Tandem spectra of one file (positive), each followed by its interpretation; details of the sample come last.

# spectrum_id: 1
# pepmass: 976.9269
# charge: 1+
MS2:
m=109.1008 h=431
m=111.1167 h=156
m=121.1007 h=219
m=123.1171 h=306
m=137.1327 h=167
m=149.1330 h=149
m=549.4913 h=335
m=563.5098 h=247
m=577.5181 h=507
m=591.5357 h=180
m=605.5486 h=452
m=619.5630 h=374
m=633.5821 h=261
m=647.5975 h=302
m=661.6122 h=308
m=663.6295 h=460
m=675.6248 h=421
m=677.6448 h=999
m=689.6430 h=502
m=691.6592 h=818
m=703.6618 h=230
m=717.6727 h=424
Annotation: Fragments: 691.6592 C45H87O4+, 689.6430 C45H85O4+, 677.6448 C44H85O4+, 577.5181 C37H69O4+. Lipid: TG 59:1 (C62H118O6, [M+NH4]+). Retention time: 1316 s. Energy setting: 30.

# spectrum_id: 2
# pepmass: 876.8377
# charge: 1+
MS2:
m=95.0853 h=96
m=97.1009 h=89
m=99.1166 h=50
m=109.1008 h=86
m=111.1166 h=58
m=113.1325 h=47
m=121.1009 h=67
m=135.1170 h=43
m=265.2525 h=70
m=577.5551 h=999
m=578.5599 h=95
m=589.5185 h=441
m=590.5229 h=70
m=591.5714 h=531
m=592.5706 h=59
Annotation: Fragments: 591.5714 C39H75O3+, 577.5551 C38H73O3+, 95.0853 C7H11+. Ion formula probably C56H110NO5+. Retention time: 1294 s. Energy setting: 30.

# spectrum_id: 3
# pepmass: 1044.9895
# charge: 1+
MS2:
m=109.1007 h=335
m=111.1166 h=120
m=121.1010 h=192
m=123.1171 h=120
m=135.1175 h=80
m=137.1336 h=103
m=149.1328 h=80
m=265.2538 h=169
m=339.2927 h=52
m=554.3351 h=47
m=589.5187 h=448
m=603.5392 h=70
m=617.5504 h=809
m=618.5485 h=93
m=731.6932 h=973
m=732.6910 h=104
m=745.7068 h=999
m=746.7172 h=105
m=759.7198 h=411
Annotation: Assigned ions: 745.7068 C49H93O4+, 617.5504 C40H73O4+, 589.5187 C38H69O4+. C67H130NO6+; most likely C67H126O6 as [M+NH4]+. No structure assigned. Class: Glycerolipids. (p = 0.99). Retention time: 1330 s. Energy setting: 30.

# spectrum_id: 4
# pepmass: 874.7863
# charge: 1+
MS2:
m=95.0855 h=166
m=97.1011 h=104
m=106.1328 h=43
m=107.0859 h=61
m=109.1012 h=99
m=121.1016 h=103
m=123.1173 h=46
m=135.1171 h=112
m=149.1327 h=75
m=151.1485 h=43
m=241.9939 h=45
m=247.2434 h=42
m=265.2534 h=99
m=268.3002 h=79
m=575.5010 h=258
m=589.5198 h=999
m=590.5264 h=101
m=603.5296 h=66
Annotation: Fragments: 589.5198 C38H69O4+, 575.5010 C37H67O4+. Ion formula probably C55H104NO6+. Retention time: 1295 s. Energy setting: 30.

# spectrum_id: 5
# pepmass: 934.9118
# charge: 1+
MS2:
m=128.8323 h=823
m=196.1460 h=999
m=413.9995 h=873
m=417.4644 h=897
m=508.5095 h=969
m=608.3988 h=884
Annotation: Not annotated. Retention time: 1316 s. Energy setting: 30.

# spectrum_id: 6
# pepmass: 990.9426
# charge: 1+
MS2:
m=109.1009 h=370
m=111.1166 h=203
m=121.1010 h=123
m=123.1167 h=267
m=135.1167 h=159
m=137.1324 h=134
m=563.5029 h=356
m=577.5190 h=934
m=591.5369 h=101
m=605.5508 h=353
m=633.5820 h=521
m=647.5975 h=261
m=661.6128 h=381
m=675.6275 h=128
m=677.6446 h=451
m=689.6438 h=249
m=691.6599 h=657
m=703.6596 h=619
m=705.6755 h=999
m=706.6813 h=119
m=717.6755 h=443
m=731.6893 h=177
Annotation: Peaks explained: 705.6755 C46H89O4+, 577.5190 C37H69O4+. Level 3: TG 60:1 | C63H120O6 | [M+NH4]+. Retention time: 1323 s. Energy setting: 30.

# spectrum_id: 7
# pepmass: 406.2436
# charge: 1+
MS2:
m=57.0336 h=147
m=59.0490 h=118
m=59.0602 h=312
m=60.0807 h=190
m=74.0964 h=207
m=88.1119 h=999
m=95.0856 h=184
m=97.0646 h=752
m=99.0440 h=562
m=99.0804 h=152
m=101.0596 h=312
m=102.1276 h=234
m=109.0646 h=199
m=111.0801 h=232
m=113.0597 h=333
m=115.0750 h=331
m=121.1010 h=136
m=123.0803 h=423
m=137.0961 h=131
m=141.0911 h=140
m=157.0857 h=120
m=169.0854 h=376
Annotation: Peaks explained: 99.0440 C5H7O2+, 97.0646 C6H9O+. Ion formula probably C19H36NO8+. (p = 0.76). Retention time: 1660 s. Energy setting: 30.

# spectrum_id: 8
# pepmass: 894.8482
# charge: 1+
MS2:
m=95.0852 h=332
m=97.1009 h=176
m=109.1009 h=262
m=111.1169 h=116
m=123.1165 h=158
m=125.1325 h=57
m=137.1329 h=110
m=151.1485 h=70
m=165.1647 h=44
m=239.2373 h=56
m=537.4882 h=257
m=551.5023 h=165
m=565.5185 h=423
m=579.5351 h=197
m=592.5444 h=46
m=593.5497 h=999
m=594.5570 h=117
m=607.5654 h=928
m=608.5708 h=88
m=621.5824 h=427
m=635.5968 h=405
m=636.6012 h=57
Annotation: Fragments: 635.5968 C41H79O4+, 621.5824 C40H77O4+, 607.5654 C39H75O4+, 593.5497 C38H73O4+, 565.5185 C36H69O4+, 95.0852 C7H11+. [M+NH4]+ of TG 53:0, C56H108O6 (rule-based lipid annotation). Retention time: 1294 s. Energy setting: 30.

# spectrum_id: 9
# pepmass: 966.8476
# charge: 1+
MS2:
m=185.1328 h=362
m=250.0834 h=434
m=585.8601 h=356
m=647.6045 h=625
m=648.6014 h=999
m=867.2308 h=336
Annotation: Ion formula C60H113NNaO6+; adduct and structure open. This ion alone may not settle the call. (p = 0.91). Retention time: 1275 s. Energy setting: 30.

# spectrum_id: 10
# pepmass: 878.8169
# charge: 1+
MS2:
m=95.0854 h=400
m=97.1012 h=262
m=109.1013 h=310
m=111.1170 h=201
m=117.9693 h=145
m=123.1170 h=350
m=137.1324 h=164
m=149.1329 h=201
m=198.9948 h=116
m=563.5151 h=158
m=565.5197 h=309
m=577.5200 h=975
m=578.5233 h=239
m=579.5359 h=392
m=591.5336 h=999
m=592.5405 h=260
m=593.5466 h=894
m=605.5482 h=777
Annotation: Fragment formulas: 605.5482 C39H73O4+, 591.5336 C38H71O4+. [M+NH4]+ of TG 52:1, C55H104O6 (rule-based lipid annotation). Sum composition; the individual chains are not resolved. Retention time: 1288 s. Energy setting: 30.

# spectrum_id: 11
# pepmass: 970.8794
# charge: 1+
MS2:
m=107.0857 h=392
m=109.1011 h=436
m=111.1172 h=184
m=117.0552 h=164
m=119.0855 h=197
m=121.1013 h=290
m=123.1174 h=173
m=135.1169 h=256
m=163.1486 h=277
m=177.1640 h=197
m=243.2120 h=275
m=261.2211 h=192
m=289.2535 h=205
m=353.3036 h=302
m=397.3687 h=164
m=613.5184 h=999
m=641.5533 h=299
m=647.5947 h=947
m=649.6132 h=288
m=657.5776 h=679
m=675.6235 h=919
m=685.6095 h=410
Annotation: Peaks explained: 647.5947 C42H79O4+, 613.5184 C40H69O4+, 353.3036 C22H41O3+, 121.1013 C9H13+, 109.1011 C8H13+, 107.0857 C8H11+. [M+NH4]+ of TG 59:4, C62H112O6 (rule-based lipid annotation). Retention time: 1291 s. Energy setting: 30.

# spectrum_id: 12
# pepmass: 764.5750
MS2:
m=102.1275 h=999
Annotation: No annotation. Retention time: 1273 s. Energy setting: 30.

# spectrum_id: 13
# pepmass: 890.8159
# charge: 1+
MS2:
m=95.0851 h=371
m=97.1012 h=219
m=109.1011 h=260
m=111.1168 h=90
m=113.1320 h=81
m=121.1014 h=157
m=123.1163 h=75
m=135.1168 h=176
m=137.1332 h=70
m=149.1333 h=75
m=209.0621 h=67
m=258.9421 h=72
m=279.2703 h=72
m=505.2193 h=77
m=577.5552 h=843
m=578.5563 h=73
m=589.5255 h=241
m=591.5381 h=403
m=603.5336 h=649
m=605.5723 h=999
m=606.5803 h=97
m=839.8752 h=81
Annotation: Assigned ions: 603.5336 C39H71O4+, 577.5552 C38H73O3+, 95.0851 C7H11+. Ion formula C56H108NO6+; adduct and structure open. Class: Glycerolipids. (p = 0.97). Retention time: 1302 s. Energy setting: 30.

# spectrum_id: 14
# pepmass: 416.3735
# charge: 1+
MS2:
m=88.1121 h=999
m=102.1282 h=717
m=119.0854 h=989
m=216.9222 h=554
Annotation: Peaks explained: 119.0854 C9H11+, 102.1282 C6H16N+, 88.1121 C5H14N+. Ion formula C24H50NO4+; adduct and structure open. (p = 0.92). Retention time: 1320 s. Energy setting: 30.
Structure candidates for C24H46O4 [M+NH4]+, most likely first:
  Dilauroyl peroxide, CCCCCCCCCCCC(=O)OOC(=O)CCCCCCCCCCC: 0.25
  other: 0.75

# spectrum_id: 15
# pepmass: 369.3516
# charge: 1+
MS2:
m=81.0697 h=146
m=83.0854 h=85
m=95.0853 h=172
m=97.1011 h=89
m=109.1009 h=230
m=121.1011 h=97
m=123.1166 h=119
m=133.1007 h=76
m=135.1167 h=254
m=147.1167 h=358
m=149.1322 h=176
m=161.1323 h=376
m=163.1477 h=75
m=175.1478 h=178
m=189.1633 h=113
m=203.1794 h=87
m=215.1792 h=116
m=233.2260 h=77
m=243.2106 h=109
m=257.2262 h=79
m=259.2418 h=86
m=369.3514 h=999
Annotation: Fragments: 161.1323 C12H17+, 147.1167 C11H15+, 135.1167 C10H15+, 109.1009 C8H13+. Ion formula C27H45+; adduct and structure open. Class: Steroids and steroid derivatives. (p = 1.00). Retention time: 1287 s. Energy setting: 30.

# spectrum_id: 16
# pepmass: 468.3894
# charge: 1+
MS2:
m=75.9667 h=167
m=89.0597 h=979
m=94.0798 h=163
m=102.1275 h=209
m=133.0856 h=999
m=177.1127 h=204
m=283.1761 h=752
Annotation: Ion formula C24H54NO7+; adduct and structure open. Class: Organooxygen compounds. (p = 0.93). Retention time: 1292 s. Energy setting: 30.

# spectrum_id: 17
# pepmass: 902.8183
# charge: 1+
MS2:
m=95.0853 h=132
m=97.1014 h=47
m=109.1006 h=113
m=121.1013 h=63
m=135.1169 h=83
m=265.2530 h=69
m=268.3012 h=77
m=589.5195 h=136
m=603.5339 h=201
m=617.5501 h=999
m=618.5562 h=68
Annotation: Peaks explained: 617.5501 C40H73O4+, 603.5339 C39H71O4+. Ion formula probably C57H108NO6+. Retention time: 1302 s. Energy setting: 30.

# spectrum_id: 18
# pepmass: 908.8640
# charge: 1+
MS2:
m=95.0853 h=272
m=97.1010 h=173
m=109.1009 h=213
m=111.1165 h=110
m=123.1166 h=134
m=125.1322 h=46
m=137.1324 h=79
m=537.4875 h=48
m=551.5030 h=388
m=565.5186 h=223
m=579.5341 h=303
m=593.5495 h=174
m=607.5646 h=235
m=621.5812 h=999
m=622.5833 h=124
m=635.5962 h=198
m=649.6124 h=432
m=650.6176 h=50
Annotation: Peaks explained: 649.6124 C42H81O4+, 621.5812 C40H77O4+. Level 3: TG 54:0 | C57H110O6 | [M+NH4]+. Retention time: 1299 s. Energy setting: 30.

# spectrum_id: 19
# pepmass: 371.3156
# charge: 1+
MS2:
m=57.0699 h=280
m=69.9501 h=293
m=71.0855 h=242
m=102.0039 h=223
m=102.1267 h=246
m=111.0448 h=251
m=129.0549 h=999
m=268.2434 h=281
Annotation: Peaks explained: 129.0549 C6H9O3+, 111.0448 C6H7O2+, 57.0699 C4H9+. Ion formula C22H43O4+; adduct and structure open. (p = 0.91). Retention time: 1320 s. Energy setting: 30.

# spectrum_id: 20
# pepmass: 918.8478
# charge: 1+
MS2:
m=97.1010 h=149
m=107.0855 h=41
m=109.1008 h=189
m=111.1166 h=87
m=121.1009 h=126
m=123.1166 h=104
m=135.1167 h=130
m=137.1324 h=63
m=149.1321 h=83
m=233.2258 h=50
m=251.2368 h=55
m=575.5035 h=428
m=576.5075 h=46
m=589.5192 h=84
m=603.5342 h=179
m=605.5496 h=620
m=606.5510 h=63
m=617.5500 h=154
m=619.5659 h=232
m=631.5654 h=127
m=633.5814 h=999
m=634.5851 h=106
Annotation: Fragment formulas: 633.5814 C41H77O4+, 619.5659 C40H75O4+, 605.5496 C39H73O4+, 575.5035 C37H67O4+. [M+NH4]+ of TG 55:2, C58H108O6 (rule-based lipid annotation). Retention time: 1293 s. Energy setting: 30.

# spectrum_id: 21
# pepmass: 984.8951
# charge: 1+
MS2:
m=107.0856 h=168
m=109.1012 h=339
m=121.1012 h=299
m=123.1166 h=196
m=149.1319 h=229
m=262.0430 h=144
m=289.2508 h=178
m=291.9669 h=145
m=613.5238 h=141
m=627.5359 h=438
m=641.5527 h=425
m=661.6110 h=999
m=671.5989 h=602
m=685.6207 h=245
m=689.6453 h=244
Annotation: Peaks explained: 661.6110 C43H81O4+, 149.1319 C11H17+, 121.1012 C9H13+, 109.1012 C8H13+. Ion formula C63H118NO6+; adduct and structure open. Class: Glycerolipids. (p = 0.99). Retention time: 1294 s. Energy setting: 30.

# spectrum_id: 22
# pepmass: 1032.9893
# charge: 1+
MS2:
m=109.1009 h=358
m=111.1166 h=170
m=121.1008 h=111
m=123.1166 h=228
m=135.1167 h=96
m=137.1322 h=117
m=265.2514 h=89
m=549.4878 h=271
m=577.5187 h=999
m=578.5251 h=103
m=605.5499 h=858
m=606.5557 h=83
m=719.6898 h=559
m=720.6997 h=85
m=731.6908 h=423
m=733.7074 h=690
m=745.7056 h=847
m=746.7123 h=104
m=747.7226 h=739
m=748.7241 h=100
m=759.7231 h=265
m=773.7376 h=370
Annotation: Fragments: 605.5499 C39H73O4+, 577.5187 C37H69O4+. C66H130NO6+; most likely C66H126O6 as [M+NH4]+. No structure assigned. Class: Glycerolipids. (p = 0.96). Retention time: 1336 s. Energy setting: 30.

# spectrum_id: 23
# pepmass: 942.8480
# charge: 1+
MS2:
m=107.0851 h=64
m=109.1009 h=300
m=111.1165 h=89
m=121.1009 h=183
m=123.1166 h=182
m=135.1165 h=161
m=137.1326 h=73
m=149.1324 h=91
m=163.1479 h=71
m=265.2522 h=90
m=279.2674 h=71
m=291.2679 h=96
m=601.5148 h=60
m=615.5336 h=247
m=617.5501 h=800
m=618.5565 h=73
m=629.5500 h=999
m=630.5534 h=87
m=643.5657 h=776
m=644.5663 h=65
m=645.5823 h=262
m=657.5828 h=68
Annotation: Fragments: 643.5657 C42H75O4+, 629.5500 C41H73O4+, 617.5501 C40H73O4+, 109.1009 C8H13+. Lipid: TG 57:4 (C60H108O6, [M+NH4]+). Sum composition; the individual chains are not resolved. Retention time: 1276 s. Energy setting: 30.

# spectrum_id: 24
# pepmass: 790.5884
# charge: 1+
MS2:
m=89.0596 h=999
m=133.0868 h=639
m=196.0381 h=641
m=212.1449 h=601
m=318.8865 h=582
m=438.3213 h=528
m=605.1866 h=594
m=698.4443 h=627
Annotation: No annotation. Retention time: 1390 s. Energy setting: 30.

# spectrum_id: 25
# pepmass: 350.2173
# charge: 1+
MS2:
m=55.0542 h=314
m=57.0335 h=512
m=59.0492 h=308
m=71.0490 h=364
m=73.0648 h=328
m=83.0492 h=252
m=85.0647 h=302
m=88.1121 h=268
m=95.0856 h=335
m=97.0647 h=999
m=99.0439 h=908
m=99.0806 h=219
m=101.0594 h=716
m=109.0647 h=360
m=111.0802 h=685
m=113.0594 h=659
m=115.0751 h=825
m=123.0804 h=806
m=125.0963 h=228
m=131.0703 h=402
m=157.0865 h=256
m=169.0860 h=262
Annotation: Main product ions: 123.0804 C8H11O+, 115.0751 C6H11O2+, 111.0802 C7H11O+, 101.0594 C5H9O2+, 99.0439 C5H7O2+, 97.0647 C6H9O+. Ion formula C16H32NO7+; adduct and structure open. (p = 1.00). Retention time: 1628 s. Energy setting: 30.

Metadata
Organism or sample type: Caenorhabditis elegans
MS platform: Thermo Orbitrap ID-X Tribrid
Genotype: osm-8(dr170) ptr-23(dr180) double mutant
Medium: NGM plates with OP50, 51 mM NaCl
Method: positive mode lipidomics, C18
Material: whole worms (day 1 adults)
Time: day 1 adult
Sample metadata: sample source: C.Elegans tissue
Dataset: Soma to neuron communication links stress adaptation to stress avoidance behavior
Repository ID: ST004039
